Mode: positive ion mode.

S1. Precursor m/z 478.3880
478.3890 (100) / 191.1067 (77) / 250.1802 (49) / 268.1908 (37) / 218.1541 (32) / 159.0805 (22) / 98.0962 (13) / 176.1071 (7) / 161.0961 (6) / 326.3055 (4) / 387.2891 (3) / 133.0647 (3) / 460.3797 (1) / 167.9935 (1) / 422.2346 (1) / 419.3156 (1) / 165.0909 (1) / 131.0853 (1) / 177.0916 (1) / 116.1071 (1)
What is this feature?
Composition C29H52NO4+; not identified further. Elutes at 10.8 min.
Peak formulas, by exact mass: 98.0962 = C6H12N+; 133.0647 = C9H9O+; 159.0805 = C11H11O+; 161.0961 = C11H13O+; 176.1071 = C11H14NO+; 191.1067 = C12H15O2+; 218.1541 = C14H20NO+; 250.1802 = C15H24NO2+; 268.1908 = C15H26NO3+; 326.3055 = C20H40NO2+; 478.3890 = precursor

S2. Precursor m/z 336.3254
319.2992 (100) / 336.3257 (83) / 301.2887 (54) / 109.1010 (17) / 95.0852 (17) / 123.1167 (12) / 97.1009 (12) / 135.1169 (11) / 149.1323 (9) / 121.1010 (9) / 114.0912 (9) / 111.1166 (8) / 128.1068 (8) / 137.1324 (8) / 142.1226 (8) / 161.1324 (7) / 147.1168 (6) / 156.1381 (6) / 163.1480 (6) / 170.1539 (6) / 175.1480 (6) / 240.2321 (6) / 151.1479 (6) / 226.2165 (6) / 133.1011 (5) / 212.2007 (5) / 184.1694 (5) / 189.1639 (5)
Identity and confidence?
Composition C22H42NO+; not identified further. Elutes at 12.1 min.
Peak formulas, by exact mass: 95.0852 = C7H11+; 97.1009 = C7H13+; 109.1010 = C8H13+; 111.1166 = C8H15+; 114.0912 = C6H12NO+; 121.1010 = C9H13+; 123.1167 = C9H15+; 128.1068 = C7H14NO+; 133.1011 = C10H13+; 135.1169 = C10H15+; 137.1324 = C10H17+; 142.1226 = C8H16NO+; 147.1168 = C11H15+; 149.1323 = C11H17+; 151.1479 = C11H19+; 156.1381 = C9H18NO+; 161.1324 = C12H17+; 163.1480 = C12H19+; 170.1539 = C10H20NO+; 175.1480 = C13H19+; 184.1694 = C11H22NO+; 212.2007 = C13H26NO+; 226.2165 = C14H28NO+; 240.2321 = C15H30NO+ (C7H12 lost); 301.2887 = C22H37+ (H2O + NH3 lost); 319.2992 = C22H39O+ (NH3 lost); 336.3257 = precursor

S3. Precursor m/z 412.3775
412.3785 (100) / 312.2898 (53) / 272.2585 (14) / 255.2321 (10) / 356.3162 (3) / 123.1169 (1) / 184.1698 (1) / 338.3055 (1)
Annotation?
Likely formula C25H49NO3 ([M+H]+, ion C25H50NO3+). Likely class: Fatty Acyls. Elutes at 12.8 min.
Peak formulas, by exact mass: 255.2321 = C16H31O2+; 272.2585 = C16H34NO2+; 312.2898 = C19H38NO2+; 356.3162 = C21H42NO3+ (C4H8 lost); 412.3785 = precursor
Chance of each structure for C25H49NO3 [M+H]+: CCCCCCCCCCCCCC(=O)OCCN1C(C)(C)CC(O)CC1(C)C (in silico) (18%); something else (82%)

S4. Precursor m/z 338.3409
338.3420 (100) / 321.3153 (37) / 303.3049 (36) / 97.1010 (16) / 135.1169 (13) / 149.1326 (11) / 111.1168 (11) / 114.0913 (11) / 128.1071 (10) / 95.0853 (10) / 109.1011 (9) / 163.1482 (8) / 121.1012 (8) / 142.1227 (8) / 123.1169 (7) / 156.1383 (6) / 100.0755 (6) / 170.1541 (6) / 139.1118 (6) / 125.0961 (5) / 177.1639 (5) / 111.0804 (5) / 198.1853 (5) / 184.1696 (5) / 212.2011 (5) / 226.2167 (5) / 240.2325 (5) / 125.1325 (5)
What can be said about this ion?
[M+H]+ of FA 22:1 amide, C22H43NO; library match, given at the level the spectrum supports. Elutes at 13.8 min.
Peak formulas, by exact mass: 97.1010 = C7H13+; 109.1011 = C8H13+; 111.1168 = C8H15+; 114.0913 = C6H12NO+; 121.1012 = C9H13+; 123.1169 = C9H15+; 125.1325 = C9H17+; 128.1071 = C7H14NO+; 135.1169 = C10H15+; 139.1118 = C9H15O+; 142.1227 = C8H16NO+; 149.1326 = C11H17+; 156.1383 = C9H18NO+; 163.1482 = C12H19+; 170.1541 = C10H20NO+; 177.1639 = C13H21+; 184.1696 = C11H22NO+; 198.1853 = C12H24NO+; 212.2011 = C13H26NO+; 226.2167 = C14H28NO+; 240.2325 = C15H30NO+ (C7H14 lost); 303.3049 = C22H39+ (H2O + NH3 lost); 321.3153 = C22H41O+ (NH3 lost); 338.3420 = precursor

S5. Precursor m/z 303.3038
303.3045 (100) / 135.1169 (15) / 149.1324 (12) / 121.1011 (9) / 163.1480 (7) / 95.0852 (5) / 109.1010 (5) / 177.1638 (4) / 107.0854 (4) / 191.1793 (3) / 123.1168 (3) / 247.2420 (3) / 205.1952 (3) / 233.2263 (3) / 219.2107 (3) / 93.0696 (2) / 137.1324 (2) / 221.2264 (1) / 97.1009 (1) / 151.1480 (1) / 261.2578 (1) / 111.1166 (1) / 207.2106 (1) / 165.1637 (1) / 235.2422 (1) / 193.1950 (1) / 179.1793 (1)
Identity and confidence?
Composition C22H39+; not identified further. Possibly formed in the source. Elutes at 13.9 min.
Peak formulas, by exact mass: 93.0696 = C7H9+; 95.0852 = C7H11+; 97.1009 = C7H13+; 107.0854 = C8H11+; 109.1010 = C8H13+; 111.1166 = C8H15+; 121.1011 = C9H13+; 123.1168 = C9H15+; 135.1169 = C10H15+; 137.1324 = C10H17+; 149.1324 = C11H17+; 151.1480 = C11H19+; 163.1480 = C12H19+; 165.1637 = C12H21+; 177.1638 = C13H21+; 191.1793 = C14H23+; 193.1950 = C14H25+; 205.1952 = C15H25+ (C7H14 lost); 207.2106 = C15H27+ (C7H12 lost); 219.2107 = C16H27+ (C6H12 lost); 221.2264 = C16H29+ (C6H10 lost); 233.2263 = C17H29+ (C5H10 lost); 235.2422 = C17H31+ (C5H8 lost); 247.2420 = C18H31+ (C4H8 lost); 261.2578 = C19H33+ (C3H6 lost); 303.3045 = precursor

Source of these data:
MS platform: LTQ Velos ETD
Run type: pooled QC
Method: LC-MS/MS lipidomics, positive mode
Dataset: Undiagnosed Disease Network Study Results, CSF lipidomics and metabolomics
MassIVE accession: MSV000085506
